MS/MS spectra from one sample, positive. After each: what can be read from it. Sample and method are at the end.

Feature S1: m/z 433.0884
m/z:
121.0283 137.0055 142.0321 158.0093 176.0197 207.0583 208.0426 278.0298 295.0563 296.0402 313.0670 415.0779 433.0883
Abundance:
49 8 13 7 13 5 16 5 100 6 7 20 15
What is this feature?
Ion C20H21N2O5S2+, likely [M+H]+ of C20H20N2O5S2; structure open. It comes off at 4.4 min.
Assigned peaks: 121.0283 C7H5O2+; 137.0055 C7H5OS+; 142.0321 C6H8NOS+; 176.0197 C6H10NOS2+; 207.0583 C10H11N2OS+; 208.0426 C10H10NO2S+; 278.0298 C13H12NO2S2+; 295.0563 C13H15N2O2S2+; 296.0402 C13H14NO3S2+; 313.0670 C13H17N2O3S2+; 415.0779 C20H19N2O4S2+ loss of H2O; 433.0883 precursor

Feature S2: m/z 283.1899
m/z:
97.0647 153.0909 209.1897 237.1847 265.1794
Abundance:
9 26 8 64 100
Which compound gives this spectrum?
Ion C16H27O4+, likely [M+H]+ of C16H26O4; structure open. It comes off at 4.5 min.
Assigned peaks: 97.0647 C6H9O+; 153.0909 C9H13O2+; 209.1897 C14H25O+ loss of C2H2O3; 237.1847 C15H25O2+ loss of CH2O2; 265.1794 C16H25O3+ loss of H2O

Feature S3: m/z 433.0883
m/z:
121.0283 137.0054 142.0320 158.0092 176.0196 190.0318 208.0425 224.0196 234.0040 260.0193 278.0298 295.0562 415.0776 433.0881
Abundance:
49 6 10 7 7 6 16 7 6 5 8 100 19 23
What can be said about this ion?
Ion C20H21N2O5S2+, likely [M+H]+ of C20H20N2O5S2; structure open. It comes off at 4.5 min.
Assigned peaks: 121.0283 C7H5O2+; 137.0054 C7H5OS+; 142.0320 C6H8NOS+; 176.0196 C6H10NOS2+; 190.0318 C10H8NOS+; 208.0425 C10H10NO2S+; 224.0196 C10H10NOS2+; 234.0040 C11H8NOS2+; 260.0193 C13H10NOS2+; 278.0298 C13H12NO2S2+; 295.0562 C13H15N2O2S2+; 415.0776 C20H19N2O4S2+ loss of H2O; 433.0881 precursor

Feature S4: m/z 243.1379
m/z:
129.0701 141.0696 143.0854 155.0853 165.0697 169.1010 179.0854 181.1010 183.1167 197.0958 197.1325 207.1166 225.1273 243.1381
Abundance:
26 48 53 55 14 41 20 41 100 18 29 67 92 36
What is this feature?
The ion is C16H19O2+. It comes off at 4.5 min.
Assigned peaks: 129.0701 C10H9+; 141.0696 C11H9+; 143.0854 C11H11+; 155.0853 C12H11+ loss of C4H8O2; 165.0697 C13H9+ loss of C3H10O2; 169.1010 C13H13+ loss of C3H6O2; 179.0854 C14H11+ loss of C2H8O2; 181.1010 C14H13+ loss of C2H6O2; 183.1167 C14H15+ loss of C2H4O2; 197.0958 C14H13O+ loss of C2H6O; 197.1325 C15H17+ loss of CH2O2; 207.1166 C16H15+ loss of 2 H2O; 225.1273 C16H17O+ loss of H2O; 243.1381 precursor

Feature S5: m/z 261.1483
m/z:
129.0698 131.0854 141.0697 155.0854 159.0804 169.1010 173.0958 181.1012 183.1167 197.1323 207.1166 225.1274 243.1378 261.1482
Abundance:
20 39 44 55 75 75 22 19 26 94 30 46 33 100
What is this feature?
Ion C16H21O3+, likely [M+H]+ of C16H20O3; structure open. It comes off at 4.6 min.
Assigned peaks: 129.0698 C10H9+; 131.0854 C10H11+; 141.0697 C11H9+; 155.0854 C12H11+; 159.0804 C11H11O+; 169.1010 C13H13+ loss of C3H8O3; 173.0958 C12H13O+ loss of C4H8O2; 181.1012 C14H13+ loss of C2H8O3; 183.1167 C14H15+ loss of C2H6O3; 197.1323 C15H17+ loss of CH2O2 + H2O; 207.1166 C16H15+ loss of 3 H2O; 225.1274 C16H17O+ loss of 2 H2O; 243.1378 C16H19O2+ loss of H2O; 261.1482 precursor
Possible structures for C16H20O3 [M+H]+ (probability): 5-(2-methyl-1-oxo-3,4-dihydronaphthalen-2-yl)pentanoic acid, CC1(CCCCC(=O)O)CCc2ccccc2C1=O 0.06; Lahorenoic acid A, CC(=O)C=Cc1ccccc1CCCCCC(=O)O 0.05; other 0.89

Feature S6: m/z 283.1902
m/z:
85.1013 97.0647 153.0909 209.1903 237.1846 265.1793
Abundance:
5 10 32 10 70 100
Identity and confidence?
Ion C16H27O4+, likely [M+H]+ of C16H26O4; structure open. It comes off at 4.6 min.
Assigned peaks: 85.1013 C6H13+; 97.0647 C6H9O+; 153.0909 C9H13O2+; 209.1903 C14H25O+ loss of C2H2O3; 237.1846 C15H25O2+ loss of CH2O2; 265.1793 C16H25O3+ loss of H2O

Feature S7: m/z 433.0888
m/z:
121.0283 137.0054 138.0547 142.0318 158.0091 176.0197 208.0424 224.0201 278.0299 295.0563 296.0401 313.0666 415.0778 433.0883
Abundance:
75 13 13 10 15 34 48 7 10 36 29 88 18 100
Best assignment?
Ion C20H21N2O5S2+, likely [M+H]+ of C20H20N2O5S2; structure open. It comes off at 4.6 min.
Assigned peaks: 121.0283 C7H5O2+; 137.0054 C7H5OS+; 138.0547 C7H8NO2+; 142.0318 C6H8NOS+; 176.0197 C6H10NOS2+; 208.0424 C10H10NO2S+; 224.0201 C10H10NOS2+; 278.0299 C13H12NO2S2+; 295.0563 C13H15N2O2S2+; 296.0401 C13H14NO3S2+; 313.0666 C13H17N2O3S2+; 415.0778 C20H19N2O4S2+ loss of H2O; 433.0883 precursor

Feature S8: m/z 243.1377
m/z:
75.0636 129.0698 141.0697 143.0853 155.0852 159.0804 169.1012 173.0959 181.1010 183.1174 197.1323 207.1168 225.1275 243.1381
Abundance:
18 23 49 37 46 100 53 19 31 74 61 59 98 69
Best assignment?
The ion is C16H19O2+. It comes off at 4.6 min.
Assigned peaks: 129.0698 C10H9+; 141.0697 C11H9+; 143.0853 C11H11+; 155.0852 C12H11+ loss of C4H8O2; 159.0804 C11H11O+ loss of C5H8O; 169.1012 C13H13+ loss of C3H6O2; 173.0959 C12H13O+ loss of C4H6O; 181.1010 C14H13+ loss of C2H6O2; 183.1174 C14H15+ loss of C2H4O2; 197.1323 C15H17+ loss of CH2O2; 207.1168 C16H15+ loss of 2 H2O; 225.1275 C16H17O+ loss of H2O; 243.1381 precursor

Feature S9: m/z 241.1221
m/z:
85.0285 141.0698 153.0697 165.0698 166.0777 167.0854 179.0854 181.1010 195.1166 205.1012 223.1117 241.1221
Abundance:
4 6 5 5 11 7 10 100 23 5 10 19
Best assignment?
The ion is C16H17O2+. It comes off at 4.6 min.
Assigned peaks: 85.0285 C4H5O2+; 141.0698 C11H9+; 153.0697 C12H9+ loss of C4H8O2; 165.0698 C13H9+ loss of C3H8O2; 166.0777 C13H10+•; 167.0854 C13H11+ loss of C3H6O2; 179.0854 C14H11+ loss of C2H6O2; 181.1010 C14H13+ loss of C2H4O2; 195.1166 C15H15+ loss of CH2O2; 205.1012 C16H13+ loss of 2 H2O; 223.1117 C16H15O+ loss of H2O; 241.1221 precursor

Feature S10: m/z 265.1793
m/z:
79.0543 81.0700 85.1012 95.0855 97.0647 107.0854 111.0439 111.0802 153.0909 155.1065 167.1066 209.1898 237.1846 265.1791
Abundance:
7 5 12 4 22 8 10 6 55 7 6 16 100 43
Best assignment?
The ion is C16H25O3+. It comes off at 4.7 min.
Assigned peaks: 79.0543 C6H7+; 81.0700 C6H9+; 85.1012 C6H13+; 95.0855 C7H11+; 97.0647 C6H9O+; 107.0854 C8H11+; 111.0439 C6H7O2+; 111.0802 C7H11O+; 153.0909 C9H13O2+; 155.1065 C9H15O2+; 167.1066 C10H15O2+ loss of C6H10O; 209.1898 C14H25O+ loss of C2O2; 237.1846 C15H25O2+ loss of CO; 265.1791 precursor

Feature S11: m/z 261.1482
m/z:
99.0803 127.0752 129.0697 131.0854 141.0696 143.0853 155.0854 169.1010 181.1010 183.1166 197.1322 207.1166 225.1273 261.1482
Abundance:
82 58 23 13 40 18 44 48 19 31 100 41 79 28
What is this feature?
The ion is C16H21O3+. It comes off at 4.7 min.
Assigned peaks: 99.0803 C6H11O+; 127.0752 C7H11O2+; 129.0697 C10H9+; 131.0854 C10H11+; 141.0696 C11H9+; 143.0853 C11H11+; 155.0854 C12H11+; 169.1010 C13H13+ loss of C3H8O3; 181.1010 C14H13+ loss of C2H8O3; 183.1166 C14H15+ loss of C2H6O3; 197.1322 C15H17+ loss of CH2O2 + H2O; 207.1166 C16H15+ loss of 3 H2O; 225.1273 C16H17O+ loss of 2 H2O; 261.1482 precursor

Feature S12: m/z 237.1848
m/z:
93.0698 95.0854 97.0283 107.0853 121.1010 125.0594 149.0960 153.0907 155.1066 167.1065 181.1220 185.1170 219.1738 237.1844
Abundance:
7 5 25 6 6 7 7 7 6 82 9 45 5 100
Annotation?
The ion is C15H25O2+. It comes off at 4.7 min.
Assigned peaks: 93.0698 C7H9+; 95.0854 C7H11+; 97.0283 C5H5O2+; 107.0853 C8H11+; 121.1010 C9H13+; 125.0594 C7H9O2+; 149.0960 C10H13O+ loss of C5H12O; 153.0907 C9H13O2+ loss of C6H12; 155.1066 C9H15O2+ loss of C6H10; 167.1065 C10H15O2+ loss of C5H10; 181.1220 C11H17O2+ loss of C4H8; 219.1738 C15H23O+ loss of H2O; 237.1844 precursor

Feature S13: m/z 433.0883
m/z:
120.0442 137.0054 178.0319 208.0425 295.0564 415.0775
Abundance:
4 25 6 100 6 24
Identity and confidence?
Ion C20H21N2O5S2+, likely [M+H]+ of C20H20N2O5S2; structure open. Class: Phenols. It comes off at 4.7 min.
Assigned peaks: 120.0442 C7H6NO+; 137.0054 C7H5OS+; 178.0319 C9H8NOS+; 208.0425 C10H10NO2S+; 295.0564 C13H15N2O2S2+; 415.0775 C20H19N2O4S2+ loss of H2O

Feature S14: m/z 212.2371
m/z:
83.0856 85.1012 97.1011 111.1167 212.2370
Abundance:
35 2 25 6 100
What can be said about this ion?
The ion is C14H30N+. It comes off at 4.7 min.
Assigned peaks: 83.0856 C6H11+; 85.1012 C6H13+; 97.1011 C7H13+; 111.1167 C8H15+; 212.2370 precursor

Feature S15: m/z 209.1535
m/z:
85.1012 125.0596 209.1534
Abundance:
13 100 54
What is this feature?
Ion C13H21O2+, likely [M+H]+ of C13H20O2; structure open. It comes off at 4.7 min.
Assigned peaks: 85.1012 C6H13+; 125.0596 C7H9O2+ loss of C6H12; 209.1534 precursor
Possible structures for C13H20O2 [M+H]+ (probability): 2-Hexyl-5-methylresorcinol, CCCCCCc1c(O)cc(C)cc1O 0.13; 3-hexyl-5-methoxyphenol, CCCCCCc1cc(O)cc(OC)c1 0.06; other 0.81

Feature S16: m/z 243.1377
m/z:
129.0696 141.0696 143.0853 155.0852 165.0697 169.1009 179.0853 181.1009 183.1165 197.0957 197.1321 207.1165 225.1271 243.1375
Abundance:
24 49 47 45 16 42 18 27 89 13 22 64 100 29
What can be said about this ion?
The ion is C16H19O2+. It comes off at 4.7 min.
Assigned peaks: 129.0696 C10H9+; 141.0696 C11H9+; 143.0853 C11H11+; 155.0852 C12H11+ loss of C4H8O2; 165.0697 C13H9+ loss of C3H10O2; 169.1009 C13H13+ loss of C3H6O2; 179.0853 C14H11+ loss of C2H8O2; 181.1009 C14H13+ loss of C2H6O2; 183.1165 C14H15+ loss of C2H4O2; 197.0957 C14H13O+ loss of C2H6O; 197.1321 C15H17+ loss of CH2O2; 207.1165 C16H15+ loss of 2 H2O; 225.1271 C16H17O+ loss of H2O; 243.1375 precursor

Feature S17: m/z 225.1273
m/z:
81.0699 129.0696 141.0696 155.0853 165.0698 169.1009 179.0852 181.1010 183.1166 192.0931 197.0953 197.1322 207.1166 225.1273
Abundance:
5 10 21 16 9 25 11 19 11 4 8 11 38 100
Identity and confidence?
The ion is C16H17O+. It comes off at 4.8 min.
Assigned peaks: 81.0699 C6H9+; 129.0696 C10H9+ loss of C6H8O; 141.0696 C11H9+ loss of C5H8O; 155.0853 C12H11+ loss of C4H6O; 165.0698 C13H9+ loss of C3H8O; 169.1009 C13H13+ loss of C3H4O; 179.0852 C14H11+ loss of C2H6O; 181.1010 C14H13+ loss of C2H4O; 183.1166 C14H15+ loss of C2H2O; 192.0931 C15H12+•; 197.0953 C14H13O+ loss of C2H4; 197.1322 C15H17+ loss of CO; 207.1166 C16H15+ loss of H2O; 225.1273 precursor

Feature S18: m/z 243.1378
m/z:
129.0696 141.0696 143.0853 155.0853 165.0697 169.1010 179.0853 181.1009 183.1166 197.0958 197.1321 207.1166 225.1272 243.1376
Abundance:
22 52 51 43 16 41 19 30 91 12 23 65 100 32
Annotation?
The ion is C16H19O2+. It comes off at 4.8 min.
Assigned peaks: 129.0696 C10H9+; 141.0696 C11H9+; 143.0853 C11H11+; 155.0853 C12H11+ loss of C4H8O2; 165.0697 C13H9+ loss of C3H10O2; 169.1010 C13H13+ loss of C3H6O2; 179.0853 C14H11+ loss of C2H8O2; 181.1009 C14H13+ loss of C2H6O2; 183.1166 C14H15+ loss of C2H4O2; 197.0958 C14H13O+ loss of C2H6O; 197.1321 C15H17+ loss of CH2O2; 207.1166 C16H15+ loss of 2 H2O; 225.1272 C16H17O+ loss of H2O; 243.1376 precursor

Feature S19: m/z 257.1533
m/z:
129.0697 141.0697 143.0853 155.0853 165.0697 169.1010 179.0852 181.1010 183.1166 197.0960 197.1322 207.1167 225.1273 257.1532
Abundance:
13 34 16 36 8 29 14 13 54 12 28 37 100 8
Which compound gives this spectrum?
The ion is C17H21O2+. It comes off at 4.8 min.
Assigned peaks: 129.0697 C10H9+; 141.0697 C11H9+; 143.0853 C11H11+; 155.0853 C12H11+; 169.1010 C13H13+ loss of C4H8O2; 179.0852 C14H11+ loss of C3H10O2; 181.1010 C14H13+ loss of C3H8O2; 183.1166 C14H15+ loss of C3H6O2; 197.0960 C14H13O+ loss of C3H8O; 197.1322 C15H17+ loss of C2H4O2; 207.1167 C16H15+ loss of CH6O2; 225.1273 C16H17O+ loss of CH4O; 257.1532 precursor

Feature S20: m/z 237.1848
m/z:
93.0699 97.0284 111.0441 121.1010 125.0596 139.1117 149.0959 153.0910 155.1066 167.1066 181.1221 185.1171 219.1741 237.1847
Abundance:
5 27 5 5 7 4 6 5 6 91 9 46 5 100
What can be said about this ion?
The ion is C15H25O2+. It comes off at 4.9 min.
Assigned peaks: 93.0699 C7H9+; 97.0284 C5H5O2+; 111.0441 C6H7O2+; 121.1010 C9H13+; 125.0596 C7H9O2+; 139.1117 C9H15O+ loss of C6H10O; 149.0959 C10H13O+ loss of C5H12O; 153.0910 C9H13O2+ loss of C6H12; 155.1066 C9H15O2+ loss of C6H10; 167.1066 C10H15O2+ loss of C5H10; 181.1221 C11H17O2+ loss of C4H8; 219.1741 C15H23O+ loss of H2O; 237.1847 precursor

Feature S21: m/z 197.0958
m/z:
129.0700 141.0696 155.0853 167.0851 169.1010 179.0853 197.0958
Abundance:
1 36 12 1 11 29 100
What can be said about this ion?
The ion is C14H13O+. It comes off at 4.9 min.
Assigned peaks: 129.0700 C10H9+ loss of C4H4O; 141.0696 C11H9+ loss of C3H4O; 155.0853 C12H11+ loss of C2H2O; 167.0851 C13H11+ loss of CH2O; 169.1010 C13H13+ loss of CO; 179.0853 C14H11+ loss of H2O; 197.0958 precursor

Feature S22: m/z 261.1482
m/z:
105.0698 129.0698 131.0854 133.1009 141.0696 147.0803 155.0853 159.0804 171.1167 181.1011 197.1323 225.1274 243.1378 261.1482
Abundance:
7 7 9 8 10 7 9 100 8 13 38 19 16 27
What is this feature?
The ion is C16H21O3+. It comes off at 4.9 min.
Assigned peaks: 105.0698 C8H9+; 129.0698 C10H9+; 131.0854 C10H11+; 133.1009 C10H13+; 141.0696 C11H9+; 147.0803 C10H11O+; 155.0853 C12H11+; 159.0804 C11H11O+; 171.1167 C13H15+ loss of C3H6O3; 181.1011 C14H13+ loss of C2H8O3; 197.1323 C15H17+ loss of CH2O2 + H2O; 225.1274 C16H17O+ loss of 2 H2O; 243.1378 C16H19O2+ loss of H2O; 261.1482 precursor

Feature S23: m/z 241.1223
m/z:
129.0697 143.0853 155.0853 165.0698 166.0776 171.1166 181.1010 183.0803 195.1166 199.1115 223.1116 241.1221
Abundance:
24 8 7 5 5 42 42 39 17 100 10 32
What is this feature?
The ion is C16H17O2+. It comes off at 4.9 min.
Assigned peaks: 129.0697 C10H9+; 143.0853 C11H11+ loss of C5H6O2; 155.0853 C12H11+ loss of C4H6O2; 165.0698 C13H9+ loss of C3H8O2; 171.1166 C13H15+ loss of C3H2O2; 181.1010 C14H13+ loss of C2H4O2; 183.0803 C13H11O+ loss of C3H6O; 195.1166 C15H15+ loss of CH2O2; 199.1115 C14H15O+ loss of C2H2O; 223.1116 C16H15O+ loss of H2O; 241.1221 precursor

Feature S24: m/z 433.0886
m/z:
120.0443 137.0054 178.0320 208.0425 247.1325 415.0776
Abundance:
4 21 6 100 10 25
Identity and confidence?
Ion C20H21N2O5S2+, likely [M+H]+ of C20H20N2O5S2; structure open. Class: Phenols. It comes off at 4.9 min.
Assigned peaks: 120.0443 C7H6NO+; 137.0054 C7H5OS+; 178.0320 C9H8NOS+; 208.0425 C10H10NO2S+; 415.0776 C20H19N2O4S2+ loss of H2O

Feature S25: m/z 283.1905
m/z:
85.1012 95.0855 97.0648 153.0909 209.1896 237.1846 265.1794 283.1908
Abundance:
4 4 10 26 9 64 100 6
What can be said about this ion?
Ion C16H27O4+, likely [M+H]+ of C16H26O4; structure open. It comes off at 4.9 min.
Assigned peaks: 85.1012 C6H13+; 95.0855 C7H11+; 97.0648 C6H9O+; 153.0909 C9H13O2+; 209.1896 C14H25O+ loss of C2H2O3; 237.1846 C15H25O2+ loss of CH2O2; 265.1794 C16H25O3+ loss of H2O; 283.1908 precursor

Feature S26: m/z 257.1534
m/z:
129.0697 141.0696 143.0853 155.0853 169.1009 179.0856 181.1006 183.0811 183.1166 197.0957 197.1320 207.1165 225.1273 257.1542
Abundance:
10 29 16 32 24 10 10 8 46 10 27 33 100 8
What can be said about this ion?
The ion is C17H21O2+. It comes off at 4.9 min.
Assigned peaks: 129.0697 C10H9+; 141.0696 C11H9+; 143.0853 C11H11+; 155.0853 C12H11+; 169.1009 C13H13+ loss of C4H8O2; 179.0856 C14H11+ loss of C3H10O2; 181.1006 C14H13+ loss of C3H8O2; 183.0811 C13H11O+ loss of C4H10O; 183.1166 C14H15+ loss of C3H6O2; 197.0957 C14H13O+ loss of C3H8O; 197.1320 C15H17+ loss of C2H4O2; 207.1165 C16H15+ loss of CH6O2; 225.1273 C16H17O+ loss of CH4O; 257.1542 precursor

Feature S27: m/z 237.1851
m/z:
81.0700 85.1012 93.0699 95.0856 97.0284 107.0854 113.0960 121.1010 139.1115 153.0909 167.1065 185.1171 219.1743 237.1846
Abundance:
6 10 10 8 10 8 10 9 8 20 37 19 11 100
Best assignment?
The ion is C15H25O2+. It comes off at 5.0 min.
Assigned peaks: 81.0700 C6H9+; 85.1012 C6H13+; 93.0699 C7H9+; 95.0856 C7H11+; 97.0284 C5H5O2+; 107.0854 C8H11+; 113.0960 C7H13O+; 121.1010 C9H13+; 139.1115 C9H15O+ loss of C6H10O; 153.0909 C9H13O2+ loss of C6H12; 167.1065 C10H15O2+ loss of C5H10; 219.1743 C15H23O+ loss of H2O; 237.1846 precursor

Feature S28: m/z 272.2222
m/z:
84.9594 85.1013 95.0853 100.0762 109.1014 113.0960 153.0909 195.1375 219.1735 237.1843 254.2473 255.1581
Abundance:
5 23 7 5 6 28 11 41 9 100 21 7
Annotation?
Ion C15H30NO3+, likely [M+NH4]+ of C15H26O3; structure open. It comes off at 5.0 min.
Assigned peaks: 85.1013 C6H13+; 95.0853 C7H11+; 109.1014 C8H13+; 113.0960 C7H13O+; 195.1375 C12H19O2+ loss of C3H11NO; 219.1735 C15H23O+ loss of 2 H2O + NH3; 237.1843 C15H25O2+ loss of H2O + NH3

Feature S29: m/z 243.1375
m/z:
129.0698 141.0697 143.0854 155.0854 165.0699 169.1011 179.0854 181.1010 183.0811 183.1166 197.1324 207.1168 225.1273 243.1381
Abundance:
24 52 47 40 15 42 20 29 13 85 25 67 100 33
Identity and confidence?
The ion is C16H19O2+. It comes off at 5.0 min.
Assigned peaks: 129.0698 C10H9+; 141.0697 C11H9+; 143.0854 C11H11+; 155.0854 C12H11+ loss of C4H8O2; 165.0699 C13H9+ loss of C3H10O2; 169.1011 C13H13+ loss of C3H6O2; 179.0854 C14H11+ loss of C2H8O2; 181.1010 C14H13+ loss of C2H6O2; 183.0811 C13H11O+ loss of C3H8O; 183.1166 C14H15+ loss of C2H4O2; 197.1324 C15H17+ loss of CH2O2; 207.1168 C16H15+ loss of 2 H2O; 225.1273 C16H17O+ loss of H2O; 243.1381 precursor

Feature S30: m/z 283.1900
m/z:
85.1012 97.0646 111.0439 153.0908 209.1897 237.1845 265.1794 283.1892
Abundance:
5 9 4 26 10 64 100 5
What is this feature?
Ion C16H27O4+, likely [M+H]+ of C16H26O4; structure open. It comes off at 5.0 min.
Assigned peaks: 85.1012 C6H13+; 97.0646 C6H9O+; 111.0439 C6H7O2+; 153.0908 C9H13O2+; 209.1897 C14H25O+ loss of C2H2O3; 237.1845 C15H25O2+ loss of CH2O2; 265.1794 C16H25O3+ loss of H2O; 283.1892 precursor

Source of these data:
Species: Pseudomonas
Instrument: Q Exactive
This injection: fraction: 11
Study: Fractions Pseudomonas
Keywords: Bioactivity guided fractionation
